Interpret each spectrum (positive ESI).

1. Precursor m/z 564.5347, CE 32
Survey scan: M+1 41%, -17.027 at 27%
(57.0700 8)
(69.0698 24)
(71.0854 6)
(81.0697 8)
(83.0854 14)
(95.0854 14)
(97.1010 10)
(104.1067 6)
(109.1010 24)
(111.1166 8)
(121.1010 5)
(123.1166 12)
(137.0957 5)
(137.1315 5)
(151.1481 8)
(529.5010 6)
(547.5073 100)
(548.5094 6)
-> Composition C36H70NO3+; not identified further. Confidence 1.00. Retention 7.8 min.

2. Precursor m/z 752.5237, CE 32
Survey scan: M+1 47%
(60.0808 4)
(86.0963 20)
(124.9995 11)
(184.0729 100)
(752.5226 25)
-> Peaks explained: 184.0729 C5H15NO4P+, 124.9995 C2H6O4P+, 86.0963 C5H12N+, 60.0808 C3H10N+. PC 34:5, C42H74NO8P, [M+H]+; phosphatidylcholine by its class-specific fragments. Retention 7.7 min.

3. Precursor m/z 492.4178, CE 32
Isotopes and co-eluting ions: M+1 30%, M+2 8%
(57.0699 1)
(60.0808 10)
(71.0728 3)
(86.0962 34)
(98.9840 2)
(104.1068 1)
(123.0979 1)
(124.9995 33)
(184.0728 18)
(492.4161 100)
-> Fragment formulas: 184.0728 C5H15NO4P+, 124.9995 C2H6O4P+, 86.0962 C5H12N+. Composition C27H59NO4P+; not identified further. Confidence 0.98. Retention 7.7 min.

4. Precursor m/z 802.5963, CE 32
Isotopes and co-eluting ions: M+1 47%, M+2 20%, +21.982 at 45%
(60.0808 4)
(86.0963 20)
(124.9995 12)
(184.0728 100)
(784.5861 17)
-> Fragments: 784.5861 C44H83NO8P+, 184.0728 C5H15NO4P+, 124.9995 C2H6O4P+, 86.0963 C5H12N+, 60.0808 C3H10N+. Lipid PC 36:2;O (C44H84NO9P, [M+H]+); chains and positions are not fixed. Confidence 0.93. Retention 7.8 min.

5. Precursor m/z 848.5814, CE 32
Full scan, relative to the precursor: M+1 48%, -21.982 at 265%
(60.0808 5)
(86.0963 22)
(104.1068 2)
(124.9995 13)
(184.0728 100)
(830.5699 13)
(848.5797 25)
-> Main product ions: 184.0728 C5H15NO4P+, 124.9995 C2H6O4P+, 86.0963 C5H12N+. Likely formula C48H82NO9P ([M+H]+, ion C48H83NO9P+). Likely class: Glycerophospholipids. Confidence 0.95. Retention 7.7 min.

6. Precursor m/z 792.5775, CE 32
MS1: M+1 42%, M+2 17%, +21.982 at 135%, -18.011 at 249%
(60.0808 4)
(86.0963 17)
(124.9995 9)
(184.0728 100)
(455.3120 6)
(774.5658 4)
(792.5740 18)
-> Assigned ions: 184.0728 C5H15NO4P+, 86.0963 C5H12N+. Lipid PC 34:1;O2 (C42H82NO10P, [M+H]+); chains and positions are not fixed. Confidence 0.93. Retention 7.7 min.

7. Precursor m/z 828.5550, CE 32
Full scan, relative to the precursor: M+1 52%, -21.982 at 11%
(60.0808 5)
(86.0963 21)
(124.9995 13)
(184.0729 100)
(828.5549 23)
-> Fragment formulas: 184.0729 C5H15NO4P+, 86.0963 C5H12N+. Lipid: PC 40:9 (C48H78NO8P, [M+H]+). Retention 7.8 min.

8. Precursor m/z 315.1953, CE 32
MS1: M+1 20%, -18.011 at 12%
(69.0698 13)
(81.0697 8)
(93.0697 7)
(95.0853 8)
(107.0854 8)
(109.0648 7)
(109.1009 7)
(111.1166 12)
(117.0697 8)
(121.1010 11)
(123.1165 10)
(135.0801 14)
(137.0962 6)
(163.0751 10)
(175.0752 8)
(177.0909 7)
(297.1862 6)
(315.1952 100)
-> Main product ions: 135.0801 C9H11O+, 111.1166 C8H15+, 69.0698 C5H9+. Composition C20H27O3+; not identified further. Confidence 1.00. Retention 7.8 min.

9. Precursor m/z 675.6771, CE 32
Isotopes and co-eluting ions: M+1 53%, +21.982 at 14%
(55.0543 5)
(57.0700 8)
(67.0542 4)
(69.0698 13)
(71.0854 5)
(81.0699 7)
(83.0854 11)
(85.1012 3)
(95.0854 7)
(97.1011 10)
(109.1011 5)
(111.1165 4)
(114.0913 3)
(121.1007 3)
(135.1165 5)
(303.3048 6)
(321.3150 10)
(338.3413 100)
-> Main product ions: 338.3413 C22H44NO+, 321.3150 C22H41O+, 83.0854 C6H11+, 69.0698 C5H9+. Composition C44H87N2O2+; not identified further. Likely class: Fatty Acyls. Confidence 0.99. Retention 7.7 min.

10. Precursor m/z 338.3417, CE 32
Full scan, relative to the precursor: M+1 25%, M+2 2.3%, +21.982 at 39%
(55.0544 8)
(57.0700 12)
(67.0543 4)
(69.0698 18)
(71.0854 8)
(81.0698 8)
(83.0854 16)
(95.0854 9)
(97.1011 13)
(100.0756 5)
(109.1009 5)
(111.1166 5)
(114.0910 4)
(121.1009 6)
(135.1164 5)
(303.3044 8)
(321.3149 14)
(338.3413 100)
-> Fragments: 83.0854 C6H11+, 69.0698 C5H9+. Composition C22H44NO+; not identified further. May be an in-source fragment. Confidence 1.00. Retention 7.7 min.

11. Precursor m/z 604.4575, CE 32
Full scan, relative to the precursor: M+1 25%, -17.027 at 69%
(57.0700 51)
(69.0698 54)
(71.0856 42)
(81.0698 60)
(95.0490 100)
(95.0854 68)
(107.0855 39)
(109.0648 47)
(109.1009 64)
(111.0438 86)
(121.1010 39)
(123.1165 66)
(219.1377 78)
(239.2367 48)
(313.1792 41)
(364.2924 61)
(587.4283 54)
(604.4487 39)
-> Fragments: 111.0438 C6H7O2+, 95.0490 C6H7O+. Composition C36H62NO6+; not identified further. Confidence 0.95. Retention 7.7 min.

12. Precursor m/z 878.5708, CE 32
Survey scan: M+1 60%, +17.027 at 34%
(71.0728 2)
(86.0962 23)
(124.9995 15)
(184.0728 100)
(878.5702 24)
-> Main product ions: 184.0728 C5H15NO4P+, 86.0962 C5H12N+. Lipid: PC 44:12 (C52H80NO8P, [M+H]+). Retention 7.8 min.

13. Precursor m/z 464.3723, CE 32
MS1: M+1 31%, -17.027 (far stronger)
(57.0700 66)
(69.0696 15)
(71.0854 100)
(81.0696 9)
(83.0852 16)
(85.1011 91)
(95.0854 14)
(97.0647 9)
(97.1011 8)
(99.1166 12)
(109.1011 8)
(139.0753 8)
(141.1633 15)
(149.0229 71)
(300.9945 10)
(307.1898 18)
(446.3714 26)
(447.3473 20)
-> Fragment formulas: 85.1011 C6H13+, 71.0854 C5H11+. Composition C28H50NO4+; not identified further. Confidence 1.00. Retention 7.8 min.

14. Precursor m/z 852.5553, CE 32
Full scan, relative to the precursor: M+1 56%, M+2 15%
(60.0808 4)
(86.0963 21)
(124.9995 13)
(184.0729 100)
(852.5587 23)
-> Fragments: 184.0729 C5H15NO4P+, 124.9995 C2H6O4P+, 86.0963 C5H12N+. Lipid: PC 42:11 (C50H78NO8P, [M+H]+). Retention 7.7 min.

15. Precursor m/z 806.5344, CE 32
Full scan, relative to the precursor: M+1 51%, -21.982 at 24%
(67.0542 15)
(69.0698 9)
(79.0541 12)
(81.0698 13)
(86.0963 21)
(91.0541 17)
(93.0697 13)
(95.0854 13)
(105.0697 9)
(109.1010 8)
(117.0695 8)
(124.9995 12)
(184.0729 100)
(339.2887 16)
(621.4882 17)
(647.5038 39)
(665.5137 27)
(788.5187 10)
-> Main product ions: 339.2887 C21H39O3+, 184.0729 C5H15NO4P+, 95.0854 C7H11+, 91.0541 C7H7+, 86.0963 C5H12N+, 67.0542 C5H7+. Composition C45H77NO9P+; not identified further. Likely class: Glycerophospholipids. Confidence 0.98. Retention 7.8 min.

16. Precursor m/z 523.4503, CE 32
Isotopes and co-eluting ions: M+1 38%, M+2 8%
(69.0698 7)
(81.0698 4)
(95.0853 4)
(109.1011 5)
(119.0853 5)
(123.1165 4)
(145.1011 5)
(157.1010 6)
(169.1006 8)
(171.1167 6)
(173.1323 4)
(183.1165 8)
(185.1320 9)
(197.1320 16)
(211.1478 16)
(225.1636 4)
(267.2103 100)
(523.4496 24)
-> Main product ions: 267.2103 C20H27+, 211.1478 C16H19+, 197.1320 C15H17+, 185.1320 C14H17+, 183.1165 C14H15+, 169.1006 C13H13+. Composition C36H59O2+; not identified further. Confidence 0.96. Retention 7.8 min.
Ranked candidates: CCCCCCCCCCCCCCCC(=O)OCC=C(C)C=CC=C(C)C#CC1=C(C)CCCC1(C)C as [M+H]+ (in silico), p=7%; CCCCCCCCCCCCCCCC(=O)OCC=C(C)C(O)C#CC(C)=CCC1=C(C)CCCC1(C)C as [M+H-H2O]+, p=3%; something else, p=90%

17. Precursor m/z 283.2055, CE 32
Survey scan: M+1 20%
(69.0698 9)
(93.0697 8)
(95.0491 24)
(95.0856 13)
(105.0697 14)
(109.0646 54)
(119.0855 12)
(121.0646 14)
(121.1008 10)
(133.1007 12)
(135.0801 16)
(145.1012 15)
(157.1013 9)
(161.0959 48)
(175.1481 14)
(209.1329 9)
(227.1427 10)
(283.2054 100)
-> Fragment formulas: 161.0959 C11H13O+, 135.0801 C9H11O+, 109.0646 C7H9O+, 95.0491 C6H7O+. Composition C20H27O+; not identified further. Confidence 1.00. Retention 7.7 min.

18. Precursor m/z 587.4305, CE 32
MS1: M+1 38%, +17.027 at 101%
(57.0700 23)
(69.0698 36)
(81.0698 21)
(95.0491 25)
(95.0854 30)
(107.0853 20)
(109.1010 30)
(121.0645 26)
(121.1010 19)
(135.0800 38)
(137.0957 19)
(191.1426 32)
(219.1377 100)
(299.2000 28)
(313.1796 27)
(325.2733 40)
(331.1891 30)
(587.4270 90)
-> Main product ions: 325.2733 C20H37O3+, 219.1377 C14H19O2+, 135.0800 C9H11O+. Tentative composition C36H59O6+. Confidence 0.87. Retention 7.7 min.

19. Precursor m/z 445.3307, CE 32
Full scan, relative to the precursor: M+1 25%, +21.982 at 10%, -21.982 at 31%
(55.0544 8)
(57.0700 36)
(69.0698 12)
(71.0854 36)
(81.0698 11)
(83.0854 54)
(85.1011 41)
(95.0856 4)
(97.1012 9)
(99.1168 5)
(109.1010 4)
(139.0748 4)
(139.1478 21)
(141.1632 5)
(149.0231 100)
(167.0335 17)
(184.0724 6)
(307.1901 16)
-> Assigned ions: 149.0231 C8H5O3+, 85.1011 C6H13+, 83.0854 C6H11+. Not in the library, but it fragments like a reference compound (CC(CC(=O)OCC(C)(C)C)C1CCC2C3C(O)CC4CC(=O)CCC4(C)C3CCC12C) offset by -2.0157 = -H2. 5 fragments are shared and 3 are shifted. That gives C28H44O4 ([M+H]+). The link is tentative. Retention 7.7 min.

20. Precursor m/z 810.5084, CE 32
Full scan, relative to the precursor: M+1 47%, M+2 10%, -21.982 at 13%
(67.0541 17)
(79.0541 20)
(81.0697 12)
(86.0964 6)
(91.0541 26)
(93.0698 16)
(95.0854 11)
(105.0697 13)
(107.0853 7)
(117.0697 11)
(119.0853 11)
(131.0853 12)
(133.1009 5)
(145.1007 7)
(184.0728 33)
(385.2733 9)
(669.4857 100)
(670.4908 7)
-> Fragments: 184.0728 C5H15NO4P+, 91.0541 C7H7+, 79.0541 C6H7+, 67.0541 C5H7+. Composition C47H73NO8P+; not identified further. Likely class: Glycerophospholipids. Confidence 0.97. Retention 7.8 min.

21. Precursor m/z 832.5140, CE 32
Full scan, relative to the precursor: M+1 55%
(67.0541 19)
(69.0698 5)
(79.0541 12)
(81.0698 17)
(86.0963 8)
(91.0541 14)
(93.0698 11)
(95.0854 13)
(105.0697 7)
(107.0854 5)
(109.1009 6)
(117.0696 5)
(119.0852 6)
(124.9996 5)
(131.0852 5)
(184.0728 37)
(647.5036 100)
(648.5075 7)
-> Peaks explained: 95.0854 C7H11+, 91.0541 C7H7+, 81.0698 C6H9+, 67.0541 C5H7+. phosphatidylserine; PS 40:8; C46H74NO10P; [M+H]+. Retention 7.8 min.

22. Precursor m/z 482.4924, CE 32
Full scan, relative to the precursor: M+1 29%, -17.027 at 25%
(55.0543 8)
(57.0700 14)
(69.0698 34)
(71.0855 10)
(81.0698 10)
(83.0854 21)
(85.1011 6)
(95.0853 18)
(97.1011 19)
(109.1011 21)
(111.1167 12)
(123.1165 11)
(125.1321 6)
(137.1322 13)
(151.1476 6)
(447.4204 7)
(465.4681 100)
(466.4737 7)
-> Fragment formulas: 465.4681 C31H61O2+, 69.0698 C5H9+. Precursor ion composition C31H64NO2+; no structure assigned. Retention 7.8 min.

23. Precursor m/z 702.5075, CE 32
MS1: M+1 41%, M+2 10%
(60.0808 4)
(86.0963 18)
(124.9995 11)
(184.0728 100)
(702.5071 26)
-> Assigned ions: 184.0728 C5H15NO4P+, 124.9995 C2H6O4P+, 86.0963 C5H12N+, 60.0808 C3H10N+. [M+H]+ of PC 30:2, C38H72NO8P (rule-based lipid annotation). Retention 7.8 min.

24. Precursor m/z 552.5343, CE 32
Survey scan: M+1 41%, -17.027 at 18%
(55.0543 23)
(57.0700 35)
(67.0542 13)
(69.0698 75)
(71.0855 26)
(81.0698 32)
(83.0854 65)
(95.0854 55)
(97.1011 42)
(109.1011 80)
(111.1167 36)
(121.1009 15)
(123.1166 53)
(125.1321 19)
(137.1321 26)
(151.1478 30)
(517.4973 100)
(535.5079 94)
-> Fragment formulas: 535.5079 C35H67O3+, 517.4973 C35H65O2+. Tentative composition C35H70NO3+. Confidence 0.68. Retention 7.7 min.

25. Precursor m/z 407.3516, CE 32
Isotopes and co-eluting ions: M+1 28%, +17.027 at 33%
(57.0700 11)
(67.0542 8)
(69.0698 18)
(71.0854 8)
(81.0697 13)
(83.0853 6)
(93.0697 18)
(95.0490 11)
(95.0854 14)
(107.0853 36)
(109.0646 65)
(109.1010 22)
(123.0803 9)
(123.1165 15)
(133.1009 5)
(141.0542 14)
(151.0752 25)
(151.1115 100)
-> Fragments: 151.1115 C10H15O+, 109.0646 C7H9O+. Tentative composition C26H47O3+. Confidence 0.86. Retention 7.7 min.

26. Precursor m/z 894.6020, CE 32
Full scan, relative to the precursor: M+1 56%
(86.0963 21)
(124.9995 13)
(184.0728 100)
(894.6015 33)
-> Assigned ions: 184.0728 C5H15NO4P+, 124.9995 C2H6O4P+, 86.0963 C5H12N+. Formula only (level 4): ion C53H85NO8P+; adduct uncertain. Retention 7.8 min.

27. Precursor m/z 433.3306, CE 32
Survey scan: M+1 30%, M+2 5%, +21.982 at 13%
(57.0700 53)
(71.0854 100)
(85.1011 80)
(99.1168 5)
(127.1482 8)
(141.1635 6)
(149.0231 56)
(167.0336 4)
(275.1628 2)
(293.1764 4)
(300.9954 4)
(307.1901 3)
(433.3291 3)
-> Fragment formulas: 149.0231 C8H5O3+, 85.1011 C6H13+, 71.0854 C5H11+. Composition C27H45O4+; not identified further. Likely class: Benzene and substituted derivatives. Confidence 1.00. Retention 7.7 min.

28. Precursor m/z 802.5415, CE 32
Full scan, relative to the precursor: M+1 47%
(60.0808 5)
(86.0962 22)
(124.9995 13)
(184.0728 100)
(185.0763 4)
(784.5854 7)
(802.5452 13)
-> Main product ions: 184.0728 C5H15NO4P+, 124.9995 C2H6O4P+, 86.0962 C5H12N+, 60.0808 C3H10N+. [M+H]+ of PC 38:8, C46H76NO8P (rule-based lipid annotation). Retention 7.8 min.

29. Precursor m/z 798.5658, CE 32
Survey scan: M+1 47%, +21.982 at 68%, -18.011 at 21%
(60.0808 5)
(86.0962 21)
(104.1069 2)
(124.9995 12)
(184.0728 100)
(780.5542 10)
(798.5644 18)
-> Peaks explained: 184.0728 C5H15NO4P+, 124.9995 C2H6O4P+, 86.0962 C5H12N+. Lipid PC 36:4;O (C44H80NO9P, [M+H]+); chains and positions are not fixed. Confidence 0.96. Retention 7.8 min.

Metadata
Organism: Mus musculus
MS platform: Thermo Q Exactive HF hybrid Orbitrap
Sample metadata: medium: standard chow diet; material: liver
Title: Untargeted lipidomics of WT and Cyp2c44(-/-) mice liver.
